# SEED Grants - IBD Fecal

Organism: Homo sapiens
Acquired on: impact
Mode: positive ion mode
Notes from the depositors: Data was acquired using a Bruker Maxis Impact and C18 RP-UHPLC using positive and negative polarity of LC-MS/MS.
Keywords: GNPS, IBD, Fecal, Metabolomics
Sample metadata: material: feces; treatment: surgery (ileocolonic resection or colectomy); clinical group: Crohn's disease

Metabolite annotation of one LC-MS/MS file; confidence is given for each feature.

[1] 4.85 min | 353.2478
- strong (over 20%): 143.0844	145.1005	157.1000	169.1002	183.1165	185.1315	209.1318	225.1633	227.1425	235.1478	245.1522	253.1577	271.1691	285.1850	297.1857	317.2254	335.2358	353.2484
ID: Assigned ions: 235.1478 C18H19+, 143.0844 C11H11+. The ion is C24H33O2+. Class: Steroids and steroid derivatives. Possibly formed in the source.

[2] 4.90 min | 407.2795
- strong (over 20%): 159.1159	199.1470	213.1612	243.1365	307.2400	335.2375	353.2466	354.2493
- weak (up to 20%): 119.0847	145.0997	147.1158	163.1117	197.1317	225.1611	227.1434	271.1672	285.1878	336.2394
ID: Fragment formulas: 353.2466 C24H33O2+, 335.2375 C24H31O+, 307.2400 C23H31+. 3-alpha-7-beta-12-keto, C24H38O5, [M+H]+, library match (level 2). SMILES CC(CCC(=O)O)C1CCC2C3C(O)CC4CC(O)CCC4(C)C3CC(=O)C12C No standard was run, so an isomer is possible. Class: Lipids and lipid-like molecules > Steroids and steroid derivatives.

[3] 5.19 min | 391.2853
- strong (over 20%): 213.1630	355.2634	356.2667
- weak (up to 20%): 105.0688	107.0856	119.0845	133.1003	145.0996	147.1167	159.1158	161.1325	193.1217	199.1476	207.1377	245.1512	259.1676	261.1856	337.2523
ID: Neutral losses: H4O2 (two waters) to 355.2634. cholic acid, C24H40O5, [M+H-H2O]+, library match (level 2). SMILES CC(CCC(=O)O)C1CCC2C3C(O)CC4CC(O)CCC4(C)C3CC(O)C12C

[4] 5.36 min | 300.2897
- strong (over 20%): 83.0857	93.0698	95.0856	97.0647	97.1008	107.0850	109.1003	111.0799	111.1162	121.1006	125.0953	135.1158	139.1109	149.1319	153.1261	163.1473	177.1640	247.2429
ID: Peaks explained: 149.1319 C11H17+, 135.1158 C10H15+, 121.1006 C9H13+, 107.0850 C8H11+, 97.1008 C7H13+, 83.0857 C6H11+. The ion is C18H38NO2+.

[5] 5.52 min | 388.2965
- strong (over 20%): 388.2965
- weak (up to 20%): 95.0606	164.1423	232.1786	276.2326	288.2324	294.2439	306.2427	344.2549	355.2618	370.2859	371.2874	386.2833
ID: Main product ions: 370.2859 C23H36N3O+, 306.2427 C19H32NO2+, 232.1786 C14H22N3+, 95.0606 C5H7N2+. Likely formula C23H37N3O2 ([M+H]+, ion C23H38N3O2+).

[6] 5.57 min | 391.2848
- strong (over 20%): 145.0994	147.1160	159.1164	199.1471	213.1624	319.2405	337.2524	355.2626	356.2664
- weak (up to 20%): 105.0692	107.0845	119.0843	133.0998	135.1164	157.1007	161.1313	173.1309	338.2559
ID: Fragment formulas: 355.2626 C24H35O2+, 337.2524 C24H33O+. Likely formula C24H38O4 ([M+H]+, ion C24H39O4+).
Ranked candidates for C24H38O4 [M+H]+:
  3beta,6beta-Dihydroxychol-4-en-24-oic Acid, CC(CCC(=O)O)C1CCC2C3CC(O)C4=CC(O)CCC4(C)C3CCC12C: 0.06
  3beta,7beta-Dihydroxychol-5-en-24-oic Acid, CC(CCC(=O)O)C1CCC2C3C(O)C=C4CC(O)CCC4(C)C3CCC12C: 0.06
  something else: 0.88

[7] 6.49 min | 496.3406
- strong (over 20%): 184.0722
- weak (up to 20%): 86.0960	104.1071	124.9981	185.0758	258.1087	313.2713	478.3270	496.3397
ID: Fragments: 478.3270 C24H49NO6P+, 313.2713 C19H37O3+, 184.0722 C5H15NO4P+, 124.9981 C2H6O4P+, 104.1071 C5H14NO+, 86.0960 C5H12N+. Fragments are those of a lysophosphatidylcholine. Mass fits LPC 16:0, C24H50NO7P, as [M+H]+.

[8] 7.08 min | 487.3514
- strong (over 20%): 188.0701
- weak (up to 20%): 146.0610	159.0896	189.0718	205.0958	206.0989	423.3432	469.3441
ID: Likely formula C29H46N2O4 ([M+H]+, ion C29H47N2O4+).
Ranked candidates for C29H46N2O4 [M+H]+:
  CCCCCCC(O)CCCCCCCCCCC(=O)NC(Cc1c[nH]c2ccccc12)C(=O)O (in silico): 0.09
  CCCCCCCCCC(O)CCCCCCCC(=O)NC(Cc1c[nH]c2ccccc12)C(=O)O (in silico): 0.06
  CCCCCCCC(O)CCCCCCCCCC(=O)NC(Cc1c[nH]c2ccccc12)C(=O)O (in silico): 0.05
  something else: 0.80

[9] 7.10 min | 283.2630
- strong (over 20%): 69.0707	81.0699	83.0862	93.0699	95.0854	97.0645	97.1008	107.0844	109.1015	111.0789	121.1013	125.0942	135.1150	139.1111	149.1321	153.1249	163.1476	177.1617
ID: Main product ions: 135.1150 C10H15+, 107.0844 C8H11+. The ion is C18H35O2+.

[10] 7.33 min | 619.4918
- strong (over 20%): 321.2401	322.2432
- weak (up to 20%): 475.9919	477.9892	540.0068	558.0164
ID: The ion is C36H68NaO6+.
